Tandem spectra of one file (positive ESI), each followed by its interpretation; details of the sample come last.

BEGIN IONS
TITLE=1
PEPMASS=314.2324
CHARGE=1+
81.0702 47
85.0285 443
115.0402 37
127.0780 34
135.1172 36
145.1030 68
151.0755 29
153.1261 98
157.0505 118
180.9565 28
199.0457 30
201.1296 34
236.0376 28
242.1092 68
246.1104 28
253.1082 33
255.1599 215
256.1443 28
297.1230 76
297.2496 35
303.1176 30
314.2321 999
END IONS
Composition C17H32NO4+; not identified further. Likely class: Fatty Acyls. (p = 0.98). Retention 4.9 min.
Annotated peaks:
- 81.0702 = C6H9+
- 85.0285 = C4H5O2+
- 135.1172 = C10H15+
- 151.0755 = C9H11O2+
- 153.1261 = C10H17O+
- 314.2321 = precursor

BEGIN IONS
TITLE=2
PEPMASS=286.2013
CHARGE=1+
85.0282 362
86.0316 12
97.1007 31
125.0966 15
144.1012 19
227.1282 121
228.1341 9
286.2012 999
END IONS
Composition C15H28NO4+; not identified further. Likely class: Fatty Acyls. (p = 1.00). Retention 3.7 min.
Annotated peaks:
- 85.0282 = C4H5O2+
- 97.1007 = C7H13+
- 125.0966 = C8H13O+
- 144.1012 = C7H14NO2+
- 286.2012 = precursor

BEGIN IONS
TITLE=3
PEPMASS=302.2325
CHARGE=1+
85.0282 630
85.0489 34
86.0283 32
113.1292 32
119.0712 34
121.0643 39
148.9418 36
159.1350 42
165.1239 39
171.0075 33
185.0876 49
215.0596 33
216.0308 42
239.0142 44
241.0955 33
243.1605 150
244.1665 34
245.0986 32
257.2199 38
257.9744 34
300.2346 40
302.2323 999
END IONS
Composition C16H32NO4+; not identified further. Likely class: Fatty Acyls. (p = 0.99). Retention 4.7 min.
Annotated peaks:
- 85.0282 = C4H5O2+
- 121.0643 = C8H9O+
- 302.2323 = precursor

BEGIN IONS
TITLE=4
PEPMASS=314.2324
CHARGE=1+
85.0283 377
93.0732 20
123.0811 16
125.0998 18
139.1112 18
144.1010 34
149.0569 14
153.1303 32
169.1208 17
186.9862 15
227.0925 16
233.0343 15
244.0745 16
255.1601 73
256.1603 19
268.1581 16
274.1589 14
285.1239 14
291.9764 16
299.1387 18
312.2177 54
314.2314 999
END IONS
Fragments are those of a acylcarnitine. Mass fits CAR 10:1, C17H31NO4, as [M+H]+. Retention 5.1 min.
Annotated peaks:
- 85.0283 = C4H5O2+
- 139.1112 = C9H15O+
- 144.1010 = C7H14NO2+
- 169.1208 = C10H17O2+
- 314.2314 = precursor

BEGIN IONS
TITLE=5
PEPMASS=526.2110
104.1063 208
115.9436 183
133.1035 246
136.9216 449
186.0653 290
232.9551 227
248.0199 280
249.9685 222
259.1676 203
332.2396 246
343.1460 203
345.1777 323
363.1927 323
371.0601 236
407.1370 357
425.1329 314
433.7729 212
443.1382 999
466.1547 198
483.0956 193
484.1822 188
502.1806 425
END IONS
No annotation. Retention 5.1 min.

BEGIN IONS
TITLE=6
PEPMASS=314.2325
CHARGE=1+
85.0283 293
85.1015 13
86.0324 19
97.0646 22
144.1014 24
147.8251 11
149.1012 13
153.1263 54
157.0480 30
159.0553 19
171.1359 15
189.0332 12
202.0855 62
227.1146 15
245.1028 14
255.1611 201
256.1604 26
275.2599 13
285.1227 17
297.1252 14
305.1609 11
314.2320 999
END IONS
Composition C17H32NO4+; not identified further. Likely class: Fatty Acyls. (p = 1.00). Retention 5.0 min.
Annotated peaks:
- 85.0283 = C4H5O2+
- 85.1015 = C6H13+
- 97.0646 = C6H9O+
- 144.1014 = C7H14NO2+
- 153.1263 = C10H17O+
- 314.2320 = precursor

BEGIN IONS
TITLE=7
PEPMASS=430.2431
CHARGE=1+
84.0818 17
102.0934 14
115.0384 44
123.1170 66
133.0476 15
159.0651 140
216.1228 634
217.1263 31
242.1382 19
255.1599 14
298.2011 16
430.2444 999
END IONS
Ion C21H36NO8+, likely [M+H]+ of C21H35NO8; structure open. Likely class: Carboxylic acids and derivatives. (p = 0.96). Retention 3.4 min.
Structure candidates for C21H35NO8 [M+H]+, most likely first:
- 0.53 COC(=O)CCC(=O)OCCN1C(C)(C)CC(OC(=O)CCC(=O)OC)CC1(C)C
- 0.47 none of these
Annotated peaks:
- 115.0384 = C5H7O3+
- 123.1170 = C9H15+
- 159.0651 = C7H11O4+
- 216.1228 = C10H18NO4+
- 430.2444 = precursor

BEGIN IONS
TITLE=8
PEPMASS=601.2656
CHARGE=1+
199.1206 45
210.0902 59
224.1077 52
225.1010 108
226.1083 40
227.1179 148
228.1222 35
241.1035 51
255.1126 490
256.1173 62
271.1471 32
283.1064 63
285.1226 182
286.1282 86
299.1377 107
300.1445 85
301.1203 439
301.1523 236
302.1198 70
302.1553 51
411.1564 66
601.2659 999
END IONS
Ion C33H37N4O7+, likely [M+H]+ of C33H36N4O7; structure open. Likely class: Tetrapyrroles and derivatives. (p = 0.94). Retention 3.9 min.
Annotated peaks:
- 210.0902 = C14H12NO+
- 225.1010 = C14H13N2O+
- 227.1179 = C14H15N2O+
- 255.1126 = C15H15N2O2+
- 271.1471 = C21H19+
- 283.1064 = C16H15N2O3+
- 285.1226 = C16H17N2O3+
- 299.1377 = C17H19N2O3+
- 301.1523 = C14H23NO6+•
- 601.2659 = precursor

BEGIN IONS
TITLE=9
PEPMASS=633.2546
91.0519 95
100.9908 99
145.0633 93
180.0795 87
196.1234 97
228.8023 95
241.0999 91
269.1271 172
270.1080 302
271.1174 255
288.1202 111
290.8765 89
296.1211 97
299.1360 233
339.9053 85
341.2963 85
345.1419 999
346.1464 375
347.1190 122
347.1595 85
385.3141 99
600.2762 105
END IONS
Unassigned. Retention 4.8 min.

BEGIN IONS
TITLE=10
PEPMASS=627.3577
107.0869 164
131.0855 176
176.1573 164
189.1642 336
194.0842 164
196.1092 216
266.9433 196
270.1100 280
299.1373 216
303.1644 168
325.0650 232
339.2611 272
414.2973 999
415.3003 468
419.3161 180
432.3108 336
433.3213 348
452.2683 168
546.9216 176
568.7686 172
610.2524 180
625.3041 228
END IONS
No confident match or formula. Retention 4.9 min.

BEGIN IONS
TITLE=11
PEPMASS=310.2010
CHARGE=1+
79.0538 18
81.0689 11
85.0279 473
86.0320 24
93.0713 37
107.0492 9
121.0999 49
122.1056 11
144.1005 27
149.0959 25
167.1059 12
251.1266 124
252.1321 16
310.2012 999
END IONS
Lipid: CAR 10:3 (C17H27NO4, [M+H]+). The chain is known only by its carbons and double bonds. Retention 4.4 min.
Annotated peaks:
- 85.0279 = C4H5O2+
- 121.0999 = C9H13+
- 144.1005 = C7H14NO2+
- 149.0959 = C10H13O+
- 251.1266 = C14H19O4+ (C3H9N lost)
- 310.2012 = precursor

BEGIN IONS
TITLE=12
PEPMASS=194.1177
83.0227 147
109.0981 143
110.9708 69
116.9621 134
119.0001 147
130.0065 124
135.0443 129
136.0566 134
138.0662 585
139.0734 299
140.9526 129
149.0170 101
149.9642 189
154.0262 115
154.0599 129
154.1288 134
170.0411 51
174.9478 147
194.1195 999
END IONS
Unknown. Retention 4.7 min.

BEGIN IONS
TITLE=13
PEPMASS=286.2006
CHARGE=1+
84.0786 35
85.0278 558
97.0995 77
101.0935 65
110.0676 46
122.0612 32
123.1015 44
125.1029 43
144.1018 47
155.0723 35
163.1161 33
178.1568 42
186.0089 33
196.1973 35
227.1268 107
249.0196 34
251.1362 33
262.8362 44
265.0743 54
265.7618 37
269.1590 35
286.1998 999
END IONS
CAR 8:1, C15H27NO4, [M+H]+; acylcarnitine by its class-specific fragments. Retention 3.7 min.
Annotated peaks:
- 85.0278 = C4H5O2+
- 144.1018 = C7H14NO2+
- 227.1268 = C12H19O4+ (C3H9N lost)
- 286.1998 = precursor

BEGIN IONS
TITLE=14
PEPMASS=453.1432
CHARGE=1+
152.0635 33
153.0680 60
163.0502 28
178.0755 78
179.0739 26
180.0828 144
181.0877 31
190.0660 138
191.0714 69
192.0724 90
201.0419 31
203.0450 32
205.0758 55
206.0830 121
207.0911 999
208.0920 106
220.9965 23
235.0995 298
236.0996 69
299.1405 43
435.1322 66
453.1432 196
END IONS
Ion C22H22ClN6O3+, likely [M+H]+ of C22H21ClN6O3; structure open. (p = 0.91). Retention 4.5 min.
Structure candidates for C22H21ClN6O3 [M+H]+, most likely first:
- 0.09 CC(O)CCc1nc(Cl)c(C(=O)O)n1Cc1ccc(-c2ccccc2-c2nn[nH]n2)cc1 (in silico)
- 0.03 CCCC(O)c1nc(Cl)c(C(=O)O)n1Cc1ccc(-c2ccccc2-c2nn[nH]n2)cc1 (in silico)
- 0.88 none of these
Annotated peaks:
- 153.0680 = C6H14ClO2+
- 205.0758 = C14H9N2+
- 206.0830 = C14H10N2+•
- 207.0911 = C14H11N2+
- 235.0995 = C13H16ClN2+
- 435.1322 = C22H20ClN6O2+ (H2O lost)
- 453.1432 = precursor

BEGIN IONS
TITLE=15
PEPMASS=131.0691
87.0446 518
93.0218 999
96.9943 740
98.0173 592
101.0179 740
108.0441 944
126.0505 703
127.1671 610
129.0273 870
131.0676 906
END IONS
Unassigned. Retention 4.2 min.

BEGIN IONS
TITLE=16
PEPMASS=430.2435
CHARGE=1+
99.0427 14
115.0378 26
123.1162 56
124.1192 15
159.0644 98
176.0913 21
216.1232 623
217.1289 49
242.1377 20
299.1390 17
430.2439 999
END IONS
Ion C21H36NO8+, likely [M+H]+ of C21H35NO8; structure open. Likely class: Carboxylic acids and derivatives. (p = 0.98). Retention 3.4 min.
Structure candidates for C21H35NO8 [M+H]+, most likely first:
- 0.55 COC(=O)CCC(=O)OCCN1C(C)(C)CC(OC(=O)CCC(=O)OC)CC1(C)C
- 0.45 none of these
Annotated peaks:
- 115.0378 = C5H7O3+
- 123.1162 = C9H15+
- 159.0644 = C7H11O4+
- 216.1232 = C10H18NO4+
- 430.2439 = precursor

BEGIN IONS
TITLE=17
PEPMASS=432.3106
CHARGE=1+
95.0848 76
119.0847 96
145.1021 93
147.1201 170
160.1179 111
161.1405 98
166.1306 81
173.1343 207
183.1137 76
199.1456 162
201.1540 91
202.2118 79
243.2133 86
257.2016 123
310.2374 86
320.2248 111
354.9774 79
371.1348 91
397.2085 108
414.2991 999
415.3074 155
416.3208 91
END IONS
Composition C26H42NO4+; not identified further. (p = 0.99). Retention 5.5 min.
Annotated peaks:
- 95.0848 = C7H11+
- 119.0847 = C9H11+
- 310.2374 = C18H32NO3+
- 414.2991 = C26H40NO3+ (H2O lost)
- 415.3074 = C26H41NO3+•

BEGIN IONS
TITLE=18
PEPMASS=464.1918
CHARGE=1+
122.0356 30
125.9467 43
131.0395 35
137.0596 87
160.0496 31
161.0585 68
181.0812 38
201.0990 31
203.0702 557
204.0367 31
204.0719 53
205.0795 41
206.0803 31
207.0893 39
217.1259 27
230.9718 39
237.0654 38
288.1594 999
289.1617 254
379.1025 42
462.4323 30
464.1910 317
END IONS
Ion C23H30NO9+, likely [M+H]+ of C23H29NO9; structure open. Likely class: Organooxygen compounds. (p = 0.91). Retention 4.3 min.
Structure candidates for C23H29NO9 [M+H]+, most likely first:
- 0.20 COc1cc(C=CC=CC(=O)N2CCCCC2)ccc1OC1OC(C(=O)O)C(O)C(O)C1O (in silico)
- 0.80 none of these
Annotated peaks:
- 137.0596 = C8H9O2+
- 161.0585 = C10H9O2+
- 203.0702 = C12H11O3+
- 288.1594 = C17H22NO3+
- 379.1025 = C18H19O9+ (C5H11N lost)
- 464.1910 = precursor

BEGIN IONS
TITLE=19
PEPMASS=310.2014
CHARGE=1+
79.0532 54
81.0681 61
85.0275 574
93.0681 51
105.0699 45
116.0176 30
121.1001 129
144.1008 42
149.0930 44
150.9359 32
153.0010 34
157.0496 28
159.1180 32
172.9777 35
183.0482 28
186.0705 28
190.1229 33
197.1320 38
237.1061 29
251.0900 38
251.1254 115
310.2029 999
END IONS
Lipid: CAR 10:3 (C17H27NO4, [M+H]+). Retention 4.1 min.
Annotated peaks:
- 79.0532 = C6H7+
- 85.0275 = C4H5O2+
- 105.0699 = C8H9+
- 121.1001 = C9H13+
- 144.1008 = C7H14NO2+
- 157.0496 = C7H9O4+
- 190.1229 = C12H16NO+
- 197.1320 = C15H17+
- 310.2029 = precursor

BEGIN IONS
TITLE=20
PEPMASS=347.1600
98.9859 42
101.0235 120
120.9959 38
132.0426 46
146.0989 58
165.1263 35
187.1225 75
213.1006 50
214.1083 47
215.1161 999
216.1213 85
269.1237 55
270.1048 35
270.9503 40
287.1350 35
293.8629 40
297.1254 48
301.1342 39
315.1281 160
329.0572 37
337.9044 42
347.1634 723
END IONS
Not annotated. Retention 4.2 min.

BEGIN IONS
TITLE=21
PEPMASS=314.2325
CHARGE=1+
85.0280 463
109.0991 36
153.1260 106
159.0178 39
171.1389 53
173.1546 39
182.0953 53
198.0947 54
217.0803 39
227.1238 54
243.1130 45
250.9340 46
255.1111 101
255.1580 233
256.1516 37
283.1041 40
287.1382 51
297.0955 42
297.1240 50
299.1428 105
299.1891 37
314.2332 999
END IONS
Composition C17H32NO4+; not identified further. Likely class: Fatty Acyls. (p = 0.93). Retention 4.9 min.
Annotated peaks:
- 85.0280 = C4H5O2+
- 153.1260 = C10H17O+
- 255.1580 = C14H23O4+ (C3H9N lost)
- 314.2332 = precursor

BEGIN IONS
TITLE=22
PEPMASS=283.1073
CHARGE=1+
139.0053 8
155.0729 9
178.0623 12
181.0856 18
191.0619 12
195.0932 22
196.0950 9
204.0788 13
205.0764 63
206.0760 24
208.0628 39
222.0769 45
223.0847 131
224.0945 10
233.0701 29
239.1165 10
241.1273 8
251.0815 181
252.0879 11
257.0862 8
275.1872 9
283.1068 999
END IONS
Ion C16H15N2O3+, likely [M+H]+ of C16H14N2O3; structure open. (p = 0.90). Retention 4.4 min.
Structure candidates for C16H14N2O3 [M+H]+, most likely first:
- 0.09 Saphenic acid methyl ester, COC(=O)c1cccc2nc3c(C(C)O)cccc3nc12
- 0.04 COC(=O)c1c2n(c(=O)c3[nH]c4ccccc4c13)CCC2
- 0.87 none of these
Annotated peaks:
- 205.0764 = C14H9N2+ (C2H6O3 lost)
- 208.0628 = C13H8N2O+•
- 233.0701 = C15H9N2O+ (CH6O2 lost)
- 239.1165 = C15H15N2O+ (CO2 lost)
- 251.0815 = C15H11N2O2+ (CH4O lost)
- 283.1068 = precursor

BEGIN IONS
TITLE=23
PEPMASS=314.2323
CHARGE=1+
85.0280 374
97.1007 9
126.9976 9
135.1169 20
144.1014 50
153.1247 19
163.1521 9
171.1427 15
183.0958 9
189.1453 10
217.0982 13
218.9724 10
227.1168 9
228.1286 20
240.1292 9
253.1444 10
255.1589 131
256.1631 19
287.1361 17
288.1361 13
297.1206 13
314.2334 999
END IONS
acylcarnitine; CAR 10:1; C17H31NO4; [M+H]+. Retention 5.1 min.
Annotated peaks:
- 85.0280 = C4H5O2+
- 135.1169 = C10H15+
- 144.1014 = C7H14NO2+
- 255.1589 = C14H23O4+ (C3H9N lost)
- 314.2334 = precursor

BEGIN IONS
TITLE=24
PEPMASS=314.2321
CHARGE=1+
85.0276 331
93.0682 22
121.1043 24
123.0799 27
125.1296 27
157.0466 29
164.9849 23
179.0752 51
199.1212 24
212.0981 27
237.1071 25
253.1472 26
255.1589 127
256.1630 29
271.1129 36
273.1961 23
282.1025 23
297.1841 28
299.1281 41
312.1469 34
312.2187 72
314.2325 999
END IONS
Composition C17H32NO4+; not identified further. Likely class: Fatty Acyls. (p = 0.93). Retention 4.9 min.
Annotated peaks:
- 85.0276 = C4H5O2+
- 123.0799 = C8H11O+
- 255.1589 = C14H23O4+ (C3H9N lost)
- 314.2325 = precursor

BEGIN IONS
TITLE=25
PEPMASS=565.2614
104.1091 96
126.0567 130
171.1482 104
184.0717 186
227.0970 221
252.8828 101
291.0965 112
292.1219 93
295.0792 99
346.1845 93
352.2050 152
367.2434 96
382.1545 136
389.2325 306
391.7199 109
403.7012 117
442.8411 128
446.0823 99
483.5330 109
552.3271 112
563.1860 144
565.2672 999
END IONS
Unknown. Retention 4.4 min.

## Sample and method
Organism: Homo sapiens
Acquired on: maXis 4G
Preparation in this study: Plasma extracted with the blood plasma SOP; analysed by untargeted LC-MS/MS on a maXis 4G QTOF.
Material: blood plasma
Clinical group: healthy
Study: Nobel twin study blood plasma
Keywords: blood, serum, twins, NAFLD, Cirrhosis
Repository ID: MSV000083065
